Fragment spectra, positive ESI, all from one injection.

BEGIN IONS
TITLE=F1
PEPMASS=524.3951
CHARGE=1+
524.396 999 C30H54NO6+ (precursor)
506.385 284 C30H52NO5+ (H2O lost)
95.086 106 C7H11+
133.102 95 C10H13+
210.149 90 C12H20NO2+
475.240 81
109.102 77 C8H13+
107.086 76 C8H11+
81.071 74 C6H9+
145.101 74 C11H13+
119.086 74 C9H11+
123.081 72 C8H11O+
173.097 69
121.102 65 C9H13+
95.050 62 C6H7O+
109.065 62 C7H9O+
147.118 61 C11H15+
93.071 60 C7H9+
105.071 59 C8H9+
135.081 54 C9H11O+
161.096 53 C11H13O+
171.117 52 C13H15+
121.065 51 C8H9O+
163.112 50 C11H15O+
215.107 50 C14H15O2+
131.086 49 C10H11+
137.096 49 C9H13O+
147.081 48 C10H11O+
187.113 48 C13H15O+
457.221 48
191.107 48 C12H15O2+
127.076 47 C7H11O2+
255.139 47 C17H19O2+
157.102 46 C12H13+
219.139 46 C14H19O2+
179.108 44 C11H15O2+
END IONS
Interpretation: Tentative composition C30H54NO6+. Estimated probability 0.84. Eluted at 9.9 min.

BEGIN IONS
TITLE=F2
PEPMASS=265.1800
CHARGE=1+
95.086 999 C7H11+
123.081 883 C8H11O+
141.091 541 C8H13O2+
191.107 452 C12H15O2+ (C4H10O lost)
265.182 360 C16H25O3+ (precursor)
209.117 235
233.154 205
99.081 192 C6H11O+
163.112 161 C11H15O+
81.071 153 C6H9+
145.101 129 C11H13+
121.101 128 C9H13+
125.096 125 C8H13O+
99.045 124
205.159 119 C14H21O+ (C2H4O2 lost)
205.122 96
167.107 92 C10H15O2+ (C6H10O lost)
107.086 83 C8H11+
137.096 83 C9H13O+
149.096 81 C10H13O+
233.118 76
93.070 76 C7H9+
177.128 76 C12H17O+ (C4H8O2 lost)
151.112 75 C10H15O+
119.086 69 C9H11+
247.169 68 C16H23O2+ (H2O lost)
187.148 66
159.117 64 C12H15+
181.122 64
165.128 63 C11H17O+
135.117 60 C10H15+
133.101 60 C10H13+
191.143 57 C13H19O+ (C3H6O2 lost)
131.086 55 C10H11+
135.081 55 C9H11O+
113.097 54 C7H13O+
END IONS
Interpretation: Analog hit: Isopetasol | CC(C)=C1CC2(C)C(=CC1=O)CCC(O)C2C | [M+H]+ | delta +30.0106 | +CH2O. Ion C16H25O3+, neutral C16H24O3. The formula is firmer than the structure. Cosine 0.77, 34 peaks. Eluted at 10.0 min.

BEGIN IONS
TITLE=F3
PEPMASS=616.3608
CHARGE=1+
616.362 999 C31H55NO9P+ (precursor)
518.385 795 C31H52NO5+ (H3PO4 lost)
598.350 238 C31H53NO8P+ (H2O lost)
426.335 167 C21H49NO5P+
500.372 147
133.101 104 C10H13+
95.086 100 C7H11+
524.315 94 C28H47NO6P+ (C3H8O3 lost)
444.345 89
156.101 79
107.086 79 C8H11+
147.117 79 C11H15+
123.080 78 C8H11O+
113.097 70 C7H13O+
157.102 68 C12H13+
84.082 65 C5H10N+
109.102 64 C8H13+
396.281 62
161.096 61 C11H13O+
149.132 57
89.060 56
121.101 55 C9H13+
END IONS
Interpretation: Level 4: C31H54NO9P | [M+H]+. Eluted at 11.1 min.

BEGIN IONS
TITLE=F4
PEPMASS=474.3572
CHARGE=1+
439.322 999 C29H43O3+ (H2O + NH3 lost)
353.248 477
109.102 168 C8H13+
95.086 116 C7H11+
121.102 99 C9H13+
81.071 97 C6H9+
107.086 80 C8H11+
307.263 76
105.070 70 C8H9+
123.117 69 C9H15+
439.264 60
195.139 58 C12H19O2+
135.117 56 C10H15+
119.086 54 C9H11+
153.092 53 C9H13O2+
327.197 51
149.133 49 C11H17+
133.101 47 C10H13+
139.076 45 C8H11O2+
137.133 43 C10H17+
377.327 42
193.785 42
125.096 41 C8H13O+
141.090 41
135.081 41 C9H11O+
159.116 40
157.101 39
209.133 39
93.071 38
127.111 37
171.117 34
END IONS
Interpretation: Ion C29H48NO4+, likely [M+NH4]+ of C29H44O4; structure open. Estimated probability 0.91. Eluted at 11.2 min.

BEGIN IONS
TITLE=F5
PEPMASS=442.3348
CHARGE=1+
319.300 999 C22H39O+
95.086 658 C7H11+
81.071 606 C6H9+
336.327 571 C22H42NO+
109.102 467 C8H13+
301.289 437 C22H37+
83.086 335 C6H11+
123.117 288 C9H15+
97.102 272 C7H13+
121.102 263 C9H13+
135.117 218 C10H15+
133.101 199 C10H13+
137.133 160 C10H17+
161.133 154 C12H17+
393.285 135 C24H41O2S+ (CH7NO lost)
147.117 134 C11H15+
105.070 134 C8H9+
149.133 133 C11H17+
93.070 131 C7H9+
114.092 131 C6H12NO+
107.086 120 C8H11+
97.065 110 C6H9O+
119.086 102 C9H11+
111.117 102 C8H15+
175.148 97 C13H19+
111.081 76 C7H11O+
142.123 75 C8H16NO+
106.949 74
128.107 72 C7H14NO+
163.148 72 C12H19+
125.096 69 C8H13O+
100.076 69 C5H10NO+
219.211 68 C16H27+
86.061 68 C4H8NO+
442.334 68 C25H48NO3S+ (precursor)
91.055 68 C7H7+
END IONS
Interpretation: C25H48NO3S+ fits the precursor and fragments; [M+H]+ of C25H47NO3S. Structure not assigned. Eluted at 11.4 min.

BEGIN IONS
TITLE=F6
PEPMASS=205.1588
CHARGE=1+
205.159 999 C14H21O+ (precursor)
105.070 146 C8H9+
145.101 126 C11H13+ (C3H8O lost)
131.086 97 C10H11+ (C4H10O lost)
109.102 93 C8H13+ (C6H8O lost)
121.065 90 C8H9O+ (C6H12 lost)
163.148 82 C12H19+ (C2H2O lost)
187.148 80 C14H19+ (H2O lost)
121.102 77 C9H13+ (C5H8O lost)
107.086 74 C8H11+ (C6H10O lost)
135.081 64 C9H11O+ (C5H10 lost)
149.096 48 C10H13O+ (C4H8 lost)
93.071 47 C7H9+
95.086 44 C7H11+
119.086 43 C9H11+ (C5H10O lost)
161.133 42 C12H17+ (C2H4O lost)
163.112 37 C11H15O+ (C3H6 lost)
135.117 35 C10H15+ (C4H6O lost)
147.117 34 C11H15+ (C3H6O lost)
159.117 33 C12H15+ (C2H6O lost)
81.071 29 C6H9+
177.128 25 C12H17O+ (C2H4 lost)
175.149 24 C13H19+ (CH2O lost)
97.065 22 C6H9O+
91.055 19 C7H7+
187.112 18
109.065 18 C7H9O+ (C7H12 lost)
113.964 17
177.165 17 C13H21+ (CO lost)
133.101 16 C10H13+ (C4H8O lost)
79.055 14 C6H7+
117.070 14 C9H9+ (C5H12O lost)
149.133 13 C11H17+ (C3H4O lost)
123.117 12 C9H15+ (C5H6O lost)
162.104 12
107.049 11 C7H7O+ (C7H14 lost)
END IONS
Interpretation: Level 3: related to the [M+H-2H2O]+ ion of 5-hydroxyculmorin, CC1(C)C(O)CCC2(C)C3C(O)CC2(C)C(O)C31, with -CH2 (-14.0157 Da). That gives C14H21O+. The formula is firmer than the structure. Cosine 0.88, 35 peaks. Eluted at 10.2 min.

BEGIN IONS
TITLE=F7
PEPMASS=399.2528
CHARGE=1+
109.102 999 C8H13+
95.086 696 C7H11+
133.101 592 C10H13+
145.101 574 C11H13+
274.135 559
147.117 557 C11H15+
107.086 547 C8H11+
119.086 538 C9H11+
159.117 528 C12H15+
81.071 518 C6H9+
173.133 501 C13H17+
175.112 476 C12H15O+
93.070 453 C7H9+
296.295 452
121.101 451 C9H13+
381.240 447
95.050 444 C6H7O+
199.074 432
157.101 427 C12H13+
367.228 420 C24H31O3+ (CH4O lost)
105.070 389 C8H9+
85.065 381 C5H9O+
367.188 381
155.107 380 C9H15O2+
173.097 376
339.233 374 C23H31O2+ (C2H4O2 lost)
109.065 362 C7H9O+
363.252 337
123.117 324 C9H15+
131.086 324 C10H11+
185.133 321 C14H17+
143.086 319 C11H11+
149.096 314 C10H13O+
209.133 314 C16H17+
171.117 311 C13H15+
83.050 309 C5H7O+
END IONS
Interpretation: Ion formula C25H35O4+; adduct and structure open. Estimated probability 0.99. Eluted at 10.8 min.

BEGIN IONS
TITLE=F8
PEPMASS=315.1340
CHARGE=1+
241.097 999 C14H13N2O2+ (C3H6O2 lost)
283.108 377 C16H15N2O3+ (CH4O lost)
297.185 89
269.154 53
255.138 52
213.102 48 C13H13N2O+
297.149 45
241.119 40
107.086 34
135.081 34
227.143 31
213.127 31
187.112 31
145.101 31
END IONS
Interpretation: Ion C17H19N2O4+, likely [M+H]+ of C17H18N2O4; structure open. Estimated probability 0.91. Eluted at 9.2 min.

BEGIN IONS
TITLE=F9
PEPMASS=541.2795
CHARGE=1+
95.086 999 C7H11+
99.045 956 C5H7O2+
107.086 623 C8H11+
541.284 543 C31H41O8+ (precursor)
109.065 446 C7H9O+
161.096 442 C11H13O+
133.102 416 C10H13+
149.096 398 C10H13O+
307.134 390 C20H19O3+
213.091 377 C14H13O2+
95.050 360 C6H7O+
99.081 335 C6H11O+
215.107 331 C14H15O2+
107.050 320 C7H7O+
343.156 313 C20H23O5+
173.096 307
121.101 291 C9H13+
81.071 281 C6H9+
111.081 279 C7H11O+
93.071 277 C7H9+
255.102 273 C16H15O3+
119.086 267 C9H11+
179.108 267 C11H15O2+
231.138 267 C15H19O2+
123.081 265 C8H11O+
197.096 261 C14H13O+
505.258 256
105.070 246 C8H9+
131.086 232 C10H11+
187.112 231 C13H15O+
171.117 226 C13H15+
189.128 221 C13H17O+
145.101 220 C11H13+
121.065 211 C8H9O+
147.081 208 C10H11O+
143.086 206 C11H11+
END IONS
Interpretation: Ion formula C31H41O8+; adduct and structure open. Estimated probability 0.99. Eluted at 10.3 min.

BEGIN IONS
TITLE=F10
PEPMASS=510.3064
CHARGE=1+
492.296 999 C27H42NO7+ (H2O lost)
474.286 749 C27H40NO6+ (2 H2O lost)
510.308 654 C27H44NO8+ (precursor)
93.071 576 C7H9+
121.065 562 C8H9O+
135.081 456 C9H11O+
107.086 430 C8H11+
119.086 414 C9H11+
95.050 404 C6H7O+
456.276 399 C27H38NO5+ (3 H2O lost)
133.101 357 C10H13+
81.071 348 C6H9+
153.091 319 C9H13O2+
159.117 314 C12H15+
145.101 310 C11H13+
461.173 295
187.112 293 C13H15O+
121.101 280 C9H13+
95.086 280 C7H11+
161.096 270 C11H13O+
438.263 269 C24H38O7+•
105.070 265 C8H9+
157.101 264 C12H13+
475.240 263
443.218 252
171.117 248
163.076 239 C10H11O2+
205.123 237 C13H17O2+
147.117 232 C11H15+
109.102 230 C8H13+
173.097 229
91.055 223 C7H7+
102.055 216 C4H8NO2+
137.096 216 C9H13O+
147.081 214 C10H11O+
159.081 212 C11H11O+
END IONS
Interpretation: Ion formula C27H44NO8+; adduct and structure open. Estimated probability 1.00. Eluted at 8.7 min.

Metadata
Source given for the study: environmental samples
Instrument: Q Exactive
Preparation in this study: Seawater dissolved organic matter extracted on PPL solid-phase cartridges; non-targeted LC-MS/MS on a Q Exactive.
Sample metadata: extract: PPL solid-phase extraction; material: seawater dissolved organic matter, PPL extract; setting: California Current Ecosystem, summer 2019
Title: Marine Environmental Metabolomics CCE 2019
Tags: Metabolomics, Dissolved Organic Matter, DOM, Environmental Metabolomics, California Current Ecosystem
